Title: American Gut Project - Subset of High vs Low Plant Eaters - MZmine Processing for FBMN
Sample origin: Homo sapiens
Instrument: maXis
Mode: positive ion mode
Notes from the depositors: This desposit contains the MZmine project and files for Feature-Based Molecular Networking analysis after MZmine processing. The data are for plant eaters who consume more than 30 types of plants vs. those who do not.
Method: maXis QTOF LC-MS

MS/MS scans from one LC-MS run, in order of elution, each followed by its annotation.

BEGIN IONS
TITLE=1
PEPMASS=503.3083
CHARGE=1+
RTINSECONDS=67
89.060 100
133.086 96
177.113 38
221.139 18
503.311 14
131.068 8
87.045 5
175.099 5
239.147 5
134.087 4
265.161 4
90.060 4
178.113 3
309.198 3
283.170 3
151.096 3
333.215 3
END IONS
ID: undecaethylene glycol, C22H46O12, [M+H]+, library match (level 2). SMILES OCCOCCOCCOCCOCCOCCOCCOCCOCCOCCOCCO. Class: Organic oxygen compounds / Organooxygen compounds.
Peaks: m/z 89.060 C4H9O2+ from *CCOCCO | m/z 133.086 C6H13O3+ from *CCOCCOCCO | m/z 177.113 C8H17O4+ from *CCOCCOCCOCCO | m/z 221.139 C10H21O5+ from *CCOCCOCCOCCOCCO | m/z 503.311 precursor

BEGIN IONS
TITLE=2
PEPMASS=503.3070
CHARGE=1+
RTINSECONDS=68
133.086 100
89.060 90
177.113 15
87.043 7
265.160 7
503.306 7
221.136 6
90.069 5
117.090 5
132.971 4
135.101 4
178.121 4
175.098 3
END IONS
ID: Putatively undecaethylene glycol (C22H46O12, [M+H]+): OCCOCCOCCOCCOCCOCCOCCOCCOCCOCCOCCO. (Organic oxygen compounds > Organooxygen compounds).
Peaks: m/z 87.043 C4H7O2+ | m/z 89.060 C4H9O2+ from *CCOCCO | m/z 133.086 C6H13O3+ from *CCOCCOCCO | m/z 135.101 C6H15O3+ from *CCOCCOCCO | m/z 177.113 C8H17O4+ from *CCOCCOCCOCCO | m/z 265.160 C19H21O+ | m/z 503.306 precursor

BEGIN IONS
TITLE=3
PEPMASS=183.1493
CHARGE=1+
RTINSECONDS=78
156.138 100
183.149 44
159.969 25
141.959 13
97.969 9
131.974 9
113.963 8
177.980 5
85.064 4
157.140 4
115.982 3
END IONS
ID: C10H19N2O+; most likely C10H18N2O as [M+H]+. No structure assigned. Estimated probability 0.92.
Peaks: m/z 156.138 C9H18NO+ loss of HCN | m/z 183.149 precursor

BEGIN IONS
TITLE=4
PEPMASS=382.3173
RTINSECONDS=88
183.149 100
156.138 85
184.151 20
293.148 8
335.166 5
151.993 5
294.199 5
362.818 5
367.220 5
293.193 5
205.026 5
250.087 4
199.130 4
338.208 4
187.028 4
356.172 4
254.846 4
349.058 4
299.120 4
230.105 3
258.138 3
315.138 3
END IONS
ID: Not annotated.

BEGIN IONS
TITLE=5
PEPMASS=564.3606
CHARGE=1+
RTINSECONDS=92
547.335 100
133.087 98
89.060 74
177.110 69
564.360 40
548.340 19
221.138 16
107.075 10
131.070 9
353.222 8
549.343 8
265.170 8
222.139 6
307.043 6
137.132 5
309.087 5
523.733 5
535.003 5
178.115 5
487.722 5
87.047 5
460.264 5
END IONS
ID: C24H50O13, seen as [M+NH4]+; assigned to dodecaethylene glycol, OCCOCCOCCOCCOCCOCCOCCOCCOCCOCCOCCOCCO. Class: Organooxygen compounds. Estimated probability 0.94.
Peaks: m/z 89.060 C4H9O2+ from *CCOCCO | m/z 131.070 C6H11O3+ | m/z 133.087 C6H13O3+ from *CCOCCOCCO | m/z 137.132 C10H17+ | m/z 221.138 C10H21O5+ from *CCOCCOCCOCCOCCO | m/z 547.335 C24H51O13+ loss of NH3 | m/z 564.360 precursor
Ranked candidates for C24H50O13 [M+NH4]+: dodecaethylene glycol, OCCOCCOCCOCCOCCOCCOCCOCCOCCOCCOCCOCCO, p=0.94 | other, p=0.06

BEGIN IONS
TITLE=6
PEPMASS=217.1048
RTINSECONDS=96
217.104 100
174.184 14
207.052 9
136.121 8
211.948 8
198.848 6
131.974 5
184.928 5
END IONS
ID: Unknown.

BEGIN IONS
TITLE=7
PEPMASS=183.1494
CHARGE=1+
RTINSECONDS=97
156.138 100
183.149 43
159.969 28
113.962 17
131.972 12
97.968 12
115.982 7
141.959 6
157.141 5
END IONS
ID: C10H19N2O+; most likely C10H18N2O as [M+H]+. No structure assigned. Estimated probability 0.91.
Peaks: m/z 156.138 C9H18NO+ loss of HCN | m/z 183.149 precursor

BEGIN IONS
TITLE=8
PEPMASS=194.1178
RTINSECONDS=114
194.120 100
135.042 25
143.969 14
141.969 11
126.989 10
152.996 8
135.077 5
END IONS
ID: Not annotated.

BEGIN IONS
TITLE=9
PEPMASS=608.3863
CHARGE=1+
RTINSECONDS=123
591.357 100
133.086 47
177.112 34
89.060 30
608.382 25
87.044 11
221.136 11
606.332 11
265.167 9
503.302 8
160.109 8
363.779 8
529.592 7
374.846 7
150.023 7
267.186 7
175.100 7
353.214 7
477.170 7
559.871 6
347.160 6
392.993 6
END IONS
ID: C26H54O14, seen as [M+NH4]+; assigned to HO-PEG13-OH, OCCOCCOCCOCCOCCOCCOCCOCCOCCOCCOCCOCCOCCO. Class: Organooxygen compounds. Estimated probability 1.00.
Peaks: m/z 87.044 C4H7O2+ | m/z 89.060 C4H9O2+ from *CCOCCO | m/z 133.086 C6H13O3+ from *CCOCCOCCO | m/z 177.112 C8H17O4+ from *CCOCCOCCOCCO | m/z 591.357 C26H55O14+ loss of NH3 | m/z 608.382 precursor
Ranked candidates for C26H54O14 [M+NH4]+: HO-PEG13-OH, OCCOCCOCCOCCOCCOCCOCCOCCOCCOCCOCCOCCOCCO, p=1.00 | other, p=0.00

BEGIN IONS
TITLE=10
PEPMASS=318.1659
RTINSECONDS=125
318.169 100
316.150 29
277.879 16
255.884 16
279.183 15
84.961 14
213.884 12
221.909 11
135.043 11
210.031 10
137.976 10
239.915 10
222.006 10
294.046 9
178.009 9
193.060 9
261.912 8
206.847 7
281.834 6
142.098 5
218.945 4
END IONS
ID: No confident match or formula.

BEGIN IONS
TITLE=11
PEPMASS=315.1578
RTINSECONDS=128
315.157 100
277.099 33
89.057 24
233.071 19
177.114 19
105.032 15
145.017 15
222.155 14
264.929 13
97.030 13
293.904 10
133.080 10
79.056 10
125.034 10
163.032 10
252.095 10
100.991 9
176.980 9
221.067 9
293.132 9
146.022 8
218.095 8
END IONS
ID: No confident match or formula.

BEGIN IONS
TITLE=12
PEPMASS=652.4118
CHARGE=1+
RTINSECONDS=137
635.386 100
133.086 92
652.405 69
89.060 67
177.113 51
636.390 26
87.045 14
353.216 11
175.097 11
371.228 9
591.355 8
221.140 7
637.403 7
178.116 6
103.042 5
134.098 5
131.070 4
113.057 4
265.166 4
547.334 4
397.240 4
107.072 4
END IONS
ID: Formula C28H58O15, ion [M+NH4]+. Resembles HO-PEG14-OH (C(COCCOCCOCCO)OCCOCCOCCOCCOCCOCCOCCOCCOCCOCCO) but not peak for peak; possibly an isomer.
Peaks: m/z 87.045 C4H7O2+ | m/z 89.060 C4H9O2+ | m/z 131.070 C6H11O3+ | m/z 133.086 C6H13O3+ | m/z 175.097 C8H15O4+ | m/z 177.113 C8H17O4+ | m/z 353.216 C16H33O8+ | m/z 635.386 C28H59O15+ loss of NH3 | m/z 652.405 precursor

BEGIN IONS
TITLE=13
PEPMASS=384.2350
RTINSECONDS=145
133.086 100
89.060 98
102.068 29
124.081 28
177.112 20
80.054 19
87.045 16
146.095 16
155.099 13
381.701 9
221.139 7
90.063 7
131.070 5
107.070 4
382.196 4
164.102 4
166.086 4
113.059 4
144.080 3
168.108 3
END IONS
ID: Unknown.

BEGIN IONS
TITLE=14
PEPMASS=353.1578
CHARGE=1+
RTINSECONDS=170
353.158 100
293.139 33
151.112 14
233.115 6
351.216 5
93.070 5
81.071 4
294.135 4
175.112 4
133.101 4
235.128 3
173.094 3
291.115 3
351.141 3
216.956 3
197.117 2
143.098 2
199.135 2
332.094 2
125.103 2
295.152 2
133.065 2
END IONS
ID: C16H26NaO7+; most likely C16H26O7 as [M+Na]+. No structure assigned. Estimated probability 0.94.
Peaks: m/z 93.070 C7H9+ | m/z 133.065 C9H9O+ | m/z 133.101 C10H13+ | m/z 151.112 C10H15O+ | m/z 173.094 C10H14NaO+ loss of C6H12O6 | m/z 175.112 C12H15O+ loss of C4H11NaO6 | m/z 197.117 C11H17O3+ loss of C5H9NaO4 | m/z 233.115 C12H18NaO3+ loss of C4H8O4 | m/z 293.139 C16H21O5+ loss of H5NaO2 | m/z 295.152 C14H24NaO5+ loss of C2H2O2 | m/z 353.158 precursor

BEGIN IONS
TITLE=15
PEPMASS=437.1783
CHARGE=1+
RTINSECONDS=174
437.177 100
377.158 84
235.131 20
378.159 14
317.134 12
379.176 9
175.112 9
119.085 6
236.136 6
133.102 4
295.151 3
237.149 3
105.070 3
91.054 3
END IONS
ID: C20H30NaO9+; most likely C20H30O9 as [M+Na]+. No structure assigned. Class: Carboxylic acids and derivatives. Estimated probability 0.97.
Peaks: m/z 119.085 C9H11+ | m/z 133.102 C10H13+ | m/z 175.112 C12H15O+ | m/z 235.131 C12H20NaO3+ | m/z 377.158 C18H26NaO7+ loss of C2H4O2 | m/z 379.176 C20H27O7+ loss of H3NaO2 | m/z 437.177 precursor
Ranked candidates for C20H30O9 [M+Na]+: C=C(CCOC(C)=O)CC1CC(OC(C)=O)C(OC(C)=O)C(CCOC(C)=O)O1, p=0.11 | CC(=O)OC(C)CC(CC(CC1CC2CC(CC(=O)O2)O1)OC(C)=O)OC(C)=O (in silico), p=0.09 | CC(=O)OC(C)CC(CC(CC1CC(OC(C)=O)C=CO1)OC(C)=O)OC(C)=O (in silico), p=0.05 | C=CC(CC(COC(C)=O)OC(C)=O)OC(C=C)CC(COC(C)=O)OC(C)=O, p=0.04 | other, p=0.71

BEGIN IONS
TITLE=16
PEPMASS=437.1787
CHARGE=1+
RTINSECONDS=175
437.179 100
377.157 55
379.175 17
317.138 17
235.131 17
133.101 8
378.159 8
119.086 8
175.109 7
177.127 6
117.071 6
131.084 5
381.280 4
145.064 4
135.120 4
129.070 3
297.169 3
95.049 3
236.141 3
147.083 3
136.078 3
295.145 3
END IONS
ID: C20H30NaO9+; most likely C20H30O9 as [M+Na]+. No structure assigned. Class: Carboxylic acids and derivatives. Estimated probability 0.94.
Peaks: m/z 95.049 C6H7O+ | m/z 119.086 C9H11+ | m/z 129.070 C10H9+ | m/z 133.101 C10H13+ | m/z 175.109 C10H16NaO+ | m/z 177.127 C12H17O+ | m/z 235.131 C12H20NaO3+ | m/z 317.138 C18H21O5+ loss of C2H9NaO4 | m/z 377.157 C18H26NaO7+ loss of C2H4O2 | m/z 437.179 precursor
Ranked candidates for C20H30O9 [M+Na]+: C=C(CCOC(C)=O)CC1CC(OC(C)=O)C(OC(C)=O)C(CCOC(C)=O)O1, p=0.11 | CC(=O)OC(C)CC(CC(CC1CC2CC(CC(=O)O2)O1)OC(C)=O)OC(C)=O (in silico), p=0.09 | CC(=O)OC(C)CC(CC(CC1CC(OC(C)=O)C=CO1)OC(C)=O)OC(C)=O (in silico), p=0.05 | C=CC(CC(COC(C)=O)OC(C)=O)OC(C=C)CC(COC(C)=O)OC(C)=O, p=0.04 | other, p=0.71

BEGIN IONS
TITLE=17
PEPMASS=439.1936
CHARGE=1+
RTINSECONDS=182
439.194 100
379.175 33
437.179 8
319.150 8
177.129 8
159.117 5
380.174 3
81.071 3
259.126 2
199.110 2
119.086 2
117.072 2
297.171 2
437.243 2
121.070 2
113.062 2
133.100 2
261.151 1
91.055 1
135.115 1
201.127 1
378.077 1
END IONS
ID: C20H32NaO9+; most likely C20H32O9 as [M+Na]+. No structure assigned. Class: Carboxylic acids and derivatives. Estimated probability 0.95.
Peaks: m/z 81.071 C6H9+ | m/z 91.055 C7H7+ | m/z 119.086 C9H11+ | m/z 159.117 C12H15+ | m/z 199.110 C12H16NaO+ | m/z 297.171 C16H25O5+ loss of C4H7NaO4 | m/z 319.150 C16H24NaO5+ loss of C4H8O4 | m/z 439.194 precursor
Ranked candidates for C20H32O9 [M+Na]+: CCCCC(OC(C)=O)C(OC(C)=O)C(OC(C)=O)C(CCCC=O)OC(C)=O, p=0.08 | CC(=O)OC(C)CC(CC(CC1CC(OC(C)=O)CCO1)OC(C)=O)OC(C)=O, p=0.07 | other, p=0.85

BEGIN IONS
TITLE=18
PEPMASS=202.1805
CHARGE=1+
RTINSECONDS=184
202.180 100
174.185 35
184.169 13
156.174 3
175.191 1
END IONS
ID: C11H24NO2+; most likely C11H23NO2 as [M+H]+. No structure assigned. Estimated probability 0.97.
Peaks: m/z 156.174 C10H22N+ loss of CH2O2 | m/z 174.185 C10H24NO+ loss of CO | m/z 184.169 C11H22NO+ loss of H2O | m/z 202.180 precursor
Ranked candidates for C11H23NO2 [M+H]+: CCCCCCCCN(C=O)CCO (in silico), p=0.18 | other, p=0.82

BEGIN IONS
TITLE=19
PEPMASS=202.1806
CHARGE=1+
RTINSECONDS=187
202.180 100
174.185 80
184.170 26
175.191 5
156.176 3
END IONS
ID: C11H24NO2+; most likely C11H23NO2 as [M+H]+. No structure assigned. Estimated probability 0.97.
Peaks: m/z 174.185 C10H24NO+ loss of CO | m/z 184.170 C11H22NO+ loss of H2O | m/z 202.180 precursor
Ranked candidates for C11H23NO2 [M+H]+: CCCCCCCCN(C=O)CCO (in silico), p=0.18 | other, p=0.82

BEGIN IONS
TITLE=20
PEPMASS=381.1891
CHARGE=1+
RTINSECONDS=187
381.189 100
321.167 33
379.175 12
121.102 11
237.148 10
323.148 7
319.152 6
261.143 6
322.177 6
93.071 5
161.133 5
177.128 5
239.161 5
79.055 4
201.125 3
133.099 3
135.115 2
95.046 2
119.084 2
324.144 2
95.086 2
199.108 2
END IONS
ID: C18H30NaO7+; most likely C18H30O7 as [M+Na]+. No structure assigned. Estimated probability 0.95.
Peaks: m/z 95.046 C4H8NaO+ | m/z 95.086 C7H11+ | m/z 121.102 C9H13+ | m/z 161.133 C12H17+ | m/z 177.128 C12H17O+ | m/z 201.125 C12H18NaO+ loss of C6H12O6 | m/z 237.148 C14H21O3+ loss of C4H9NaO4 | m/z 239.161 C12H24NaO3+ loss of C6H6O4 | m/z 319.152 C16H24NaO5+ loss of C2H6O2 | m/z 321.167 C16H26NaO5+ loss of C2H4O2 | m/z 381.189 precursor
Ranked candidates for C18H30O7 [M+Na]+: 2-[6-(2,4-diacetyloxybutyl)-3-methyloxan-2-yl]ethyl acetate, CC(=O)OCCC(CC1CCC(C)C(CCOC(C)=O)O1)OC(C)=O, p=0.15 | other, p=0.85

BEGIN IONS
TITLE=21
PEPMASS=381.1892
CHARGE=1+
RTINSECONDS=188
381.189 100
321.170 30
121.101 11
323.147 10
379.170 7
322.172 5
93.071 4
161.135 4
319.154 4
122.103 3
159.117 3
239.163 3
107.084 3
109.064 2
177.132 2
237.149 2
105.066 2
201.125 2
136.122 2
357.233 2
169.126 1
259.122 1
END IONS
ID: C18H30NaO7+; most likely C18H30O7 as [M+Na]+. No structure assigned. Estimated probability 0.93.
Peaks: m/z 93.071 C7H9+ | m/z 109.064 C7H9O+ | m/z 121.101 C9H13+ | m/z 159.117 C12H15+ | m/z 201.125 C12H18NaO+ loss of C6H12O6 | m/z 237.149 C14H21O3+ loss of C4H9NaO4 | m/z 321.170 C18H25O5+ loss of H5NaO2 | m/z 381.189 precursor
Ranked candidates for C18H30O7 [M+Na]+: 2-[6-(2,4-diacetyloxybutyl)-3-methyloxan-2-yl]ethyl acetate, CC(=O)OCCC(CC1CCC(C)C(CCOC(C)=O)O1)OC(C)=O, p=0.15 | other, p=0.85

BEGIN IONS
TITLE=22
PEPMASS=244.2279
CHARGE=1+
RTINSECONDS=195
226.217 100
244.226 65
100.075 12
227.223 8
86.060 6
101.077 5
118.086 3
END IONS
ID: C14H30NO2+; most likely C14H29NO2 as [M+H]+. No structure assigned. Estimated probability 0.94.
Peaks: m/z 86.060 C4H8NO+ loss of C10H22O | m/z 100.075 C5H10NO+ loss of C9H20O | m/z 226.217 C14H28NO+ loss of H2O | m/z 244.226 precursor

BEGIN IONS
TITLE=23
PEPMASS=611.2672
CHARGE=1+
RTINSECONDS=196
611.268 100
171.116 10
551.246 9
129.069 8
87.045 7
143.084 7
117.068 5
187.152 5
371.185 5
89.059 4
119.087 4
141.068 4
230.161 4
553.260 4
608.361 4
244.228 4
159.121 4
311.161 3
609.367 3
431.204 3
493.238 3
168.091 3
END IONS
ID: Composition C28H44NaO13+; not identified further. Estimated probability 0.91.
Peaks: m/z 89.059 C4H9O2+ | m/z 171.116 C13H15+ | m/z 311.161 C18H24NaO3+ | m/z 371.185 C20H28NaO5+ | m/z 431.204 C22H32NaO7+ loss of C6H12O6 | m/z 493.238 C24H38NaO9+ loss of C4H6O4 | m/z 551.246 C26H40NaO11+ loss of C2H4O2 | m/z 553.260 C26H42NaO11+ loss of C2H2O2 | m/z 611.268 precursor

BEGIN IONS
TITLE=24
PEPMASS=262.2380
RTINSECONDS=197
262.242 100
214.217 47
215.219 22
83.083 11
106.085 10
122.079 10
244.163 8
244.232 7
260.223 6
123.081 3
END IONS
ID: Not annotated.

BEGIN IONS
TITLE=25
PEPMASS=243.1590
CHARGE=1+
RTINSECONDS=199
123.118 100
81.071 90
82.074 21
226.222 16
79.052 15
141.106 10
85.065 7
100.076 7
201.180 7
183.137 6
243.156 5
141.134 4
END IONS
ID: C13H23O4+; most likely C13H22O4 as [M+H]+. No structure assigned. Estimated probability 0.91.
Peaks: m/z 81.071 C6H9+ loss of C7H14O4 | m/z 85.065 C5H9O+ loss of C8H14O3 | m/z 123.118 C9H15+ loss of C4H8O4 | m/z 183.137 C11H19O2+ loss of C2H4O2 | m/z 243.156 precursor
